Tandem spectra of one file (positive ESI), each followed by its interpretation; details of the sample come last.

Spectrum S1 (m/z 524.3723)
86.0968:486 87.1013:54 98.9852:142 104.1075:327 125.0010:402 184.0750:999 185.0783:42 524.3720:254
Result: Fragments are those of a lysophosphatidylcholine. Mass fits LPC 18:0, C26H54NO7P, as [M+H]+. Elutes at 3.2 min.
Annotated peaks: 524.3720: C26H55NO7P+ precursor | 125.0010: C2H6O4P+ | 104.1075: C5H14NO+ | 98.9852: H4O4P+ | 86.0968: C5H12N+

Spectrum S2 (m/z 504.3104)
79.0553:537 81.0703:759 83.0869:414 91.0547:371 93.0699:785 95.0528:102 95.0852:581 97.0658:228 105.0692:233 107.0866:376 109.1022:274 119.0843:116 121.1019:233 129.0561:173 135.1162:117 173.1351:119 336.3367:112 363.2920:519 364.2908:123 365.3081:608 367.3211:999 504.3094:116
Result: [M+H]+ of LPE 20:3, C25H46NO7P (rule-based lipid annotation). Elutes at 3.2 min.
Annotated peaks: 504.3094: C25H47NO7P+ precursor | 367.3211: C23H43O3+ loss of C2H4NO4P | 365.3081: C23H41O3+ loss of C2H6NO4P | 363.2920: C23H39O3+ loss of C2H8NO4P | 135.1162: C10H15+ | 129.0561: C6H9O3+ | 121.1019: C9H13+ | 109.1022: C8H13+ | 107.0866: C8H11+ | 105.0692: C8H9+ | 97.0658: C6H9O+ | 95.0852: C7H11+ | 93.0699: C7H9+ | 91.0547: C7H7+ | 83.0869: C6H11+ | 81.0703: C6H9+ | 79.0553: C6H7+

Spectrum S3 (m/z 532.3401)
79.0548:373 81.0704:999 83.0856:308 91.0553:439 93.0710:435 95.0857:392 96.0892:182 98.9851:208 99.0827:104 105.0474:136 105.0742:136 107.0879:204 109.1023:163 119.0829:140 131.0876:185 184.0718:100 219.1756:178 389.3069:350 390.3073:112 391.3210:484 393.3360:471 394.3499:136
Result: Ion formula C27H51NO7P+; adduct and structure open. Likely class: Glycerophospholipids. Confidence 0.99. Elutes at 3.2 min.
Annotated peaks: 393.3360: C25H45O3+ loss of C2H6NO4P | 391.3210: C25H43O3+ loss of C2H8NO4P | 389.3069: C25H41O3+ loss of C2H10NO4P | 219.1756: C15H23O+ | 131.0876: C10H11+ | 109.1023: C8H13+ | 98.9851: H4O4P+ | 95.0857: C7H11+ | 93.0710: C7H9+ | 91.0553: C7H7+ | 83.0856: C6H11+ | 81.0704: C6H9+ | 79.0548: C6H7+

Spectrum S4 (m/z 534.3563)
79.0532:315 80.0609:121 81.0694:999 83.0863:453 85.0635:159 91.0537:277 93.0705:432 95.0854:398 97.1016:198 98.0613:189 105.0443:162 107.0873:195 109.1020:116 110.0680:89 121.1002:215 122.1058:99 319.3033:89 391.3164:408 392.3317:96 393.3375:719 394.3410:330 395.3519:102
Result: LPE 22:2, C27H52NO7P, [M+H]+; lysophosphatidylethanolamine by its class-specific fragments. Elutes at 3.3 min.
Annotated peaks: 395.3519: C25H47O3+ loss of C2H6NO4P | 393.3375: C25H45O3+ loss of C2H8NO4P | 392.3317: C21H47NO3P+ loss of C6H6O4 | 319.3033: C22H39O+ | 121.1002: C9H13+ | 109.1020: C8H13+ | 107.0873: C8H11+ | 98.0613: C5H8NO+ | 97.1016: C7H13+ | 95.0854: C7H11+ | 93.0705: C7H9+ | 91.0537: C7H7+ | 85.0635: C5H9O+ | 83.0863: C6H11+ | 81.0694: C6H9+ | 79.0532: C6H7+

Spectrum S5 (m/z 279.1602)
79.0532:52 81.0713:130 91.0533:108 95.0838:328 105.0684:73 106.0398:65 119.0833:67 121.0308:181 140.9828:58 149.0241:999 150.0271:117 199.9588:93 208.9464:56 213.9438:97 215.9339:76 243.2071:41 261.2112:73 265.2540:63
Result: Ion C16H23O4+, likely [M+H]+ of C16H22O4; structure open. Confidence 0.93. Elutes at 3.3 min.
Annotated peaks: 149.0241: C8H5O3+ loss of C8H18O | 91.0533: C7H7+ loss of C9H16O4 | 81.0713: C6H9+ loss of C10H14O4 | 79.0532: C6H7+
Ranked candidates for C16H22O4 [M+H]+: Dibutyl phthalate, CCCCOC(=O)c1ccccc1C(=O)OCCCC: 0.22 | none of these: 0.78

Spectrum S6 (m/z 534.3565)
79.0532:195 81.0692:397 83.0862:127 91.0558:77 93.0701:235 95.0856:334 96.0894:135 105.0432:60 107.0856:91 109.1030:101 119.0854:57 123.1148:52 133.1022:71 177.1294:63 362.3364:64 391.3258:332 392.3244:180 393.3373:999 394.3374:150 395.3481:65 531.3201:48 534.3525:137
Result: [M+H]+ of LPE 22:2, C27H52NO7P (rule-based lipid annotation). Double-bond position and branching are not determined. Elutes at 3.3 min.
Annotated peaks: 534.3525: C27H53NO7P+ precursor | 393.3373: C25H45O3+ loss of C2H8NO4P | 391.3258: C25H43O3+ loss of C2H10NO4P | 177.1294: C12H17O+ | 133.1022: C10H13+ | 119.0854: C9H11+ | 109.1030: C8H13+ | 107.0856: C8H11+ | 95.0856: C7H11+ | 93.0701: C7H9+ | 91.0558: C7H7+ | 83.0862: C6H11+ | 81.0692: C6H9+ | 79.0532: C6H7+

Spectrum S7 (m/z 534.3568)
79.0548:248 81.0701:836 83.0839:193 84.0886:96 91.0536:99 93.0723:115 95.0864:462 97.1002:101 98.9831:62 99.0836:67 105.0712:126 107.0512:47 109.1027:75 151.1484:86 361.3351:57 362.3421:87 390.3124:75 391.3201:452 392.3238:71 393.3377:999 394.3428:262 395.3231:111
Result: Level 3: LPE 22:2 | C27H52NO7P | [M+H]+. Elutes at 3.3 min.
Annotated peaks: 393.3377: C25H45O3+ loss of C2H8NO4P | 391.3201: C25H43O3+ loss of C2H10NO4P | 390.3124: C21H45NO3P+ loss of C6H8O4 | 362.3421: C24H44NO+ loss of C3H9O6P | 151.1484: C11H19+ | 109.1027: C8H13+ | 105.0712: C8H9+ | 98.9831: H4O4P+ | 97.1002: C7H13+ | 95.0864: C7H11+ | 91.0536: C7H7+ | 81.0701: C6H9+ | 79.0548: C6H7+

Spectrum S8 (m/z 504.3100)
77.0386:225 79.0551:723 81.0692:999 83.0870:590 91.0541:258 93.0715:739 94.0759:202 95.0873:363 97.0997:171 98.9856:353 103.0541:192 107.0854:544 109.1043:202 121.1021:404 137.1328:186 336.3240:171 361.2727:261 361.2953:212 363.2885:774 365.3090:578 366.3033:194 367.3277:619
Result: LPE 20:3, C25H46NO7P, [M+H]+; lysophosphatidylethanolamine by its class-specific fragments. Elutes at 3.3 min.
Annotated peaks: 366.3033: C22H40NO3+ loss of C3H7O4P | 365.3090: C23H41O3+ loss of C2H6NO4P | 363.2885: C23H39O3+ loss of C2H8NO4P | 361.2727: C23H37O3+ loss of C2H10NO4P | 336.3240: C22H42NO+ loss of C3H5O6P | 137.1328: C10H17+ | 121.1021: C9H13+ | 107.0854: C8H11+ | 103.0541: C8H7+ | 98.9856: H4O4P+ | 95.0873: C7H11+ | 93.0715: C7H9+ | 91.0541: C7H7+ | 83.0870: C6H11+ | 81.0692: C6H9+ | 79.0551: C6H7+ | 77.0386: C6H5+

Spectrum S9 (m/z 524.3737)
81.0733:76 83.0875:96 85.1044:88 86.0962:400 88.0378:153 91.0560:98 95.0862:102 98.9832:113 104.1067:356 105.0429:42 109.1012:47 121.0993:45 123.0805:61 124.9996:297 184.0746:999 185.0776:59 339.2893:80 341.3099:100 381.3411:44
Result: Ion formula C26H55NO7P+; adduct and structure open. Likely class: Glycerophospholipids. Confidence 1.00. Elutes at 3.3 min.
Annotated peaks: 381.3411: C24H45O3+ loss of C2H10NO4P | 339.2893: C21H39O3+ loss of C5H16NO4P | 124.9996: C2H6O4P+ | 123.0805: C8H11O+ | 109.1012: C8H13+ | 104.1067: C5H14NO+ | 98.9832: H4O4P+ | 95.0862: C7H11+ | 91.0560: C7H7+ | 86.0962: C5H12N+ | 83.0875: C6H11+

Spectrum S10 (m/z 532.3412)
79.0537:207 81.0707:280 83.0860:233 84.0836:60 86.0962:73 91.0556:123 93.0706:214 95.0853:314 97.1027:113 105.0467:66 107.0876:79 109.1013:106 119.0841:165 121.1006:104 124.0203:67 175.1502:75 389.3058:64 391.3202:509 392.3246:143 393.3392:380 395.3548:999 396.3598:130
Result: Level 3: LPE 22:3 | C27H50NO7P | [M+H]+. Elutes at 3.4 min.
Annotated peaks: 395.3548: C25H47O3+ loss of C2H4NO4P | 393.3392: C25H45O3+ loss of C2H6NO4P | 391.3202: C25H43O3+ loss of C2H8NO4P | 389.3058: C25H41O3+ loss of C2H10NO4P | 175.1502: C13H19+ | 121.1006: C9H13+ | 109.1013: C8H13+ | 97.1027: C7H13+ | 95.0853: C7H11+ | 93.0706: C7H9+ | 91.0556: C7H7+ | 83.0860: C6H11+ | 81.0707: C6H9+ | 79.0537: C6H7+

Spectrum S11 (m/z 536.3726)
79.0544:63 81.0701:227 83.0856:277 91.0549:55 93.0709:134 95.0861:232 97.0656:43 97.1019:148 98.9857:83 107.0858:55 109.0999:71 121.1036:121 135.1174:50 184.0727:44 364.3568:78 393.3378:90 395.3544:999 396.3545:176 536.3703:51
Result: LPE 22:1, C27H54NO7P, [M+H]+; lysophosphatidylethanolamine by its class-specific fragments. Elutes at 3.5 min.
Annotated peaks: 536.3703: C27H55NO7P+ precursor | 395.3544: C25H47O3+ loss of C2H8NO4P | 393.3378: C25H45O3+ loss of C2H10NO4P | 364.3568: C24H46NO+ loss of C3H9O6P | 135.1174: C10H15+ | 107.0858: C8H11+ | 98.9857: H4O4P+ | 97.1019: C7H13+ | 97.0656: C6H9O+ | 95.0861: C7H11+ | 93.0709: C7H9+ | 91.0549: C7H7+ | 83.0856: C6H11+ | 81.0701: C6H9+ | 79.0544: C6H7+

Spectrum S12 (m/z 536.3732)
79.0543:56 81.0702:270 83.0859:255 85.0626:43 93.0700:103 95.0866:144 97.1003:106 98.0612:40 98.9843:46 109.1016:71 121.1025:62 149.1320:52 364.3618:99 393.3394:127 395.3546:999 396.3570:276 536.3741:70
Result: Level 3: LPE 22:1 | C27H54NO7P | [M+H]+. The chain is known only by its carbons and double bonds. Elutes at 3.5 min.
Annotated peaks: 536.3741: C27H55NO7P+ precursor | 395.3546: C25H47O3+ loss of C2H8NO4P | 393.3394: C25H45O3+ loss of C2H10NO4P | 364.3618: C24H46NO+ loss of C3H9O6P | 149.1320: C11H17+ | 121.1025: C9H13+ | 109.1016: C8H13+ | 98.9843: H4O4P+ | 98.0612: C5H8NO+ | 97.1003: C7H13+ | 95.0866: C7H11+ | 93.0700: C7H9+ | 83.0859: C6H11+ | 81.0702: C6H9+ | 79.0543: C6H7+

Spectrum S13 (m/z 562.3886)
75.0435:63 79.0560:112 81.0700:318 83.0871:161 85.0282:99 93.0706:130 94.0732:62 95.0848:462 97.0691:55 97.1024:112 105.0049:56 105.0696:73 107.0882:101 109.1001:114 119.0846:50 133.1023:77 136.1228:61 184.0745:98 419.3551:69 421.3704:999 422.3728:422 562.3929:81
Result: Ion formula C29H57NO7P+; adduct and structure open. Likely class: Glycerophospholipids. Confidence 1.00. Elutes at 3.5 min.
Annotated peaks: 562.3929: C29H57NO7P+ precursor | 421.3704: C27H49O3+ loss of C2H8NO4P | 419.3551: C27H47O3+ loss of C2H10NO4P | 184.0745: C5H15NO4P+ | 133.1023: C10H13+ | 119.0846: C9H11+ | 109.1001: C8H13+ | 105.0696: C8H9+ | 97.1024: C7H13+ | 95.0848: C7H11+ | 93.0706: C7H9+ | 85.0282: C4H5O2+ | 83.0871: C6H11+ | 81.0700: C6H9+ | 79.0560: C6H7+ | 75.0435: C3H7O2+

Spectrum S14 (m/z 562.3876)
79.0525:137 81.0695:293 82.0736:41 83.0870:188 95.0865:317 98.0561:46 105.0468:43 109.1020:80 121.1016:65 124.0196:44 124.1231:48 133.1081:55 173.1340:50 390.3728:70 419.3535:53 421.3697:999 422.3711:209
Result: Level 3: LPE 24:2 | C29H56NO7P | [M+H]+. The chain is known only by its carbons and double bonds. Elutes at 3.6 min.
Annotated peaks: 421.3697: C27H49O3+ loss of C2H8NO4P | 419.3535: C27H47O3+ loss of C2H10NO4P | 390.3728: C26H48NO+ loss of C3H9O6P | 173.1340: C13H17+ | 121.1016: C9H13+ | 109.1020: C8H13+ | 95.0865: C7H11+ | 83.0870: C6H11+ | 81.0695: C6H9+

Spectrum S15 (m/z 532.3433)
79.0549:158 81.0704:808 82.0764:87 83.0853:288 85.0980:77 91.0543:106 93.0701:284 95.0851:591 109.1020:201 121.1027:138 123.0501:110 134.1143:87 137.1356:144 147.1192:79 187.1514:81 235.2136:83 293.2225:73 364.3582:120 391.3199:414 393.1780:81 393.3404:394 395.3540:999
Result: Fragments are those of a lysophosphatidylethanolamine. Mass fits LPE 22:3, C27H50NO7P, as [M+H]+. Elutes at 3.6 min.
Annotated peaks: 395.3540: C25H47O3+ loss of C2H4NO4P | 393.3404: C25H45O3+ loss of C2H6NO4P | 391.3199: C25H43O3+ loss of C2H8NO4P | 364.3582: C24H46NO+ loss of C3H5O6P | 293.2225: C15H34O3P+ | 121.1027: C9H13+ | 109.1020: C8H13+ | 95.0851: C7H11+ | 93.0701: C7H9+ | 91.0543: C7H7+ | 83.0853: C6H11+ | 81.0704: C6H9+ | 79.0549: C6H7+

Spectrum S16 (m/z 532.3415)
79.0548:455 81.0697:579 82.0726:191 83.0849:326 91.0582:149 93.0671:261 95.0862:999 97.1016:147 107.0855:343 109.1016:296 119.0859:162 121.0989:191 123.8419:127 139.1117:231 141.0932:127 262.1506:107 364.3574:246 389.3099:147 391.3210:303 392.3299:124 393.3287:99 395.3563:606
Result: [M+H]+ of LPE 22:3, C27H50NO7P (rule-based lipid annotation). Elutes at 3.6 min.
Annotated peaks: 395.3563: C25H47O3+ loss of C2H4NO4P | 392.3299: C21H47NO3P+ loss of C6H4O4 | 391.3210: C25H43O3+ loss of C2H8NO4P | 389.3099: C25H41O3+ loss of C2H10NO4P | 364.3574: C24H46NO+ loss of C3H5O6P | 141.0932: C8H13O2+ | 139.1117: C9H15O+ | 119.0859: C9H11+ | 109.1016: C8H13+ | 107.0855: C8H11+ | 97.1016: C7H13+ | 95.0862: C7H11+ | 83.0849: C6H11+ | 81.0697: C6H9+ | 79.0548: C6H7+

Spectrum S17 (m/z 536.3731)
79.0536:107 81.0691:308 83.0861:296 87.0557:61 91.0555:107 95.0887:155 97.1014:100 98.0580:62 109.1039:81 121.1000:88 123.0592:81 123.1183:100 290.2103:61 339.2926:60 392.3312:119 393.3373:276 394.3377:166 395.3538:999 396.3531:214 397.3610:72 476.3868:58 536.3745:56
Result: Level 3: LPE 22:1 | C27H54NO7P | [M+H]+. Elutes at 3.7 min.
Annotated peaks: 536.3745: C27H55NO7P+ precursor | 395.3538: C25H47O3+ loss of C2H8NO4P | 393.3373: C25H45O3+ loss of C2H10NO4P | 392.3312: C21H47NO3P+ loss of C6H8O4 | 339.2926: C21H39O3+ loss of C6H16NO4P | 123.1183: C9H15+ | 97.1014: C7H13+ | 91.0555: C7H7+ | 83.0861: C6H11+ | 81.0691: C6H9+ | 79.0536: C6H7+

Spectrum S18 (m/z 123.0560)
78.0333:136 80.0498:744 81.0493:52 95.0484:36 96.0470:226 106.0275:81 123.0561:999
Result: Nicotinamide, NC(=O)c1cccnc1; C6H6N2O, [M+H]+. No standard was run. Likely class: Pyridines and derivatives. Confidence 0.90. Elutes at 3.7 min.
Annotated peaks: 123.0561: C6H7N2O+ precursor | 106.0275: C6H4NO+ loss of NH3 | 80.0498: C5H6N+ loss of HNCO | 78.0333: C5H4N+ loss of CH3NO
Ranked candidates for C6H6N2O [M+H]+: Nicotinamide, NC(=O)c1cccnc1: 0.90 | none of these: 0.10

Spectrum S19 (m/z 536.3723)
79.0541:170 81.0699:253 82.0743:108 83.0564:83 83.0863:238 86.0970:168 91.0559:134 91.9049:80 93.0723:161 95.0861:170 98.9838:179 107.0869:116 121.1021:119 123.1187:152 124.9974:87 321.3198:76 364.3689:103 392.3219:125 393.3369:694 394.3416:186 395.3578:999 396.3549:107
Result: lysophosphatidylethanolamine; LPE 22:1; C27H54NO7P; [M+H]+. Elutes at 3.7 min.
Annotated peaks: 393.3369: C25H45O3+ loss of C2H10NO4P | 321.3198: C22H41O+ | 123.1187: C9H15+ | 121.1021: C9H13+ | 107.0869: C8H11+ | 98.9838: H4O4P+ | 95.0861: C7H11+ | 91.0559: C7H7+ | 83.0863: C6H11+ | 81.0699: C6H9+ | 79.0541: C6H7+

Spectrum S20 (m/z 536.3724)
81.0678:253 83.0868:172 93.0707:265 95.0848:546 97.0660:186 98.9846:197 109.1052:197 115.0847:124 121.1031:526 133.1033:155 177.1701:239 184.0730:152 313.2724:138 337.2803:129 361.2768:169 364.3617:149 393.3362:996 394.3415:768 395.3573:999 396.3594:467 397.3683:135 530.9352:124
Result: Tentative composition C27H55NO7P+. Confidence 0.59. Elutes at 3.7 min.
Annotated peaks: 397.3683: C25H49O3+ loss of C2H6NO4P | 395.3573: C25H47O3+ loss of C2H8NO4P | 393.3362: C25H45O3+ loss of C2H10NO4P | 364.3617: C24H46NO+ loss of C3H9O6P | 313.2724: C19H37O3+ | 184.0730: C5H15NO4P+ | 133.1033: C10H13+ | 121.1031: C9H13+ | 98.9846: H4O4P+ | 97.0660: C6H9O+ | 95.0848: C7H11+ | 93.0707: C7H9+ | 83.0868: C6H11+

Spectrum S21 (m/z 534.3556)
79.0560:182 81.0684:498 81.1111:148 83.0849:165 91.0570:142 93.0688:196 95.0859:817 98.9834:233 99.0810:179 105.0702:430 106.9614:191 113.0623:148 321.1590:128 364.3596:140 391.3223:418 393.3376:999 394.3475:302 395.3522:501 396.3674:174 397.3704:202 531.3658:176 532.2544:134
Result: LPE 22:2, C27H52NO7P, [M+H]+; lysophosphatidylethanolamine by its class-specific fragments. Elutes at 3.8 min.
Annotated peaks: 397.3704: C25H49O3+ loss of C2H4NO4P | 395.3522: C25H47O3+ loss of C2H6NO4P | 394.3475: C21H49NO3P+ loss of C6H4O4 | 393.3376: C25H45O3+ loss of C2H8NO4P | 391.3223: C25H43O3+ loss of C2H10NO4P | 364.3596: C24H46NO+ loss of C3H7O6P | 105.0702: C8H9+ | 99.0810: C6H11O+ | 98.9834: H4O4P+ | 95.0859: C7H11+ | 93.0688: C7H9+ | 83.0849: C6H11+ | 79.0560: C6H7+

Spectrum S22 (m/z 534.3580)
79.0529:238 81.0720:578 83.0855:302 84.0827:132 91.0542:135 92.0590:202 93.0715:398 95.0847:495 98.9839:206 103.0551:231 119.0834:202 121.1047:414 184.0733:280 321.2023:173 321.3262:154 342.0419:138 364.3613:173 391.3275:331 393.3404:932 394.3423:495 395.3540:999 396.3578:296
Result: Formula only (level 4): ion C27H53NO7P+; adduct uncertain. Elutes at 3.8 min.
Annotated peaks: 395.3540: C25H47O3+ loss of C2H6NO4P | 394.3423: C21H49NO3P+ loss of C6H4O4 | 393.3404: C25H45O3+ loss of C2H8NO4P | 364.3613: C24H46NO+ loss of C3H7O6P | 184.0733: C5H15NO4P+ | 103.0551: C8H7+ | 98.9839: H4O4P+ | 95.0847: C7H11+ | 93.0715: C7H9+ | 91.0542: C7H7+ | 84.0827: C5H10N+ | 83.0855: C6H11+ | 79.0529: C6H7+

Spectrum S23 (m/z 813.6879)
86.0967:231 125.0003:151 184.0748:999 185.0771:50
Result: Fragments are those of a sphingomyelin. Mass fits SM 42:2;O2, C47H93N2O6P, as [M+H]+. Elutes at 3.9 min.
Annotated peaks: 125.0003: C2H6O4P+ | 86.0967: C5H12N+

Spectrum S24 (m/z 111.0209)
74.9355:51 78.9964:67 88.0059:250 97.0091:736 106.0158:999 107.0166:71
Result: No confident match or formula. Elutes at 3.9 min.

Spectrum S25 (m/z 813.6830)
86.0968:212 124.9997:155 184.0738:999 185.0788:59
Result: Lipid: SM 42:2;O2 (C47H93N2O6P, [M+H]+). Elutes at 3.9 min.
Annotated peaks: 184.0738: C5H15NO4P+ | 86.0968: C5H12N+

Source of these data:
MS platform: maXis
Run type: blank
Dataset: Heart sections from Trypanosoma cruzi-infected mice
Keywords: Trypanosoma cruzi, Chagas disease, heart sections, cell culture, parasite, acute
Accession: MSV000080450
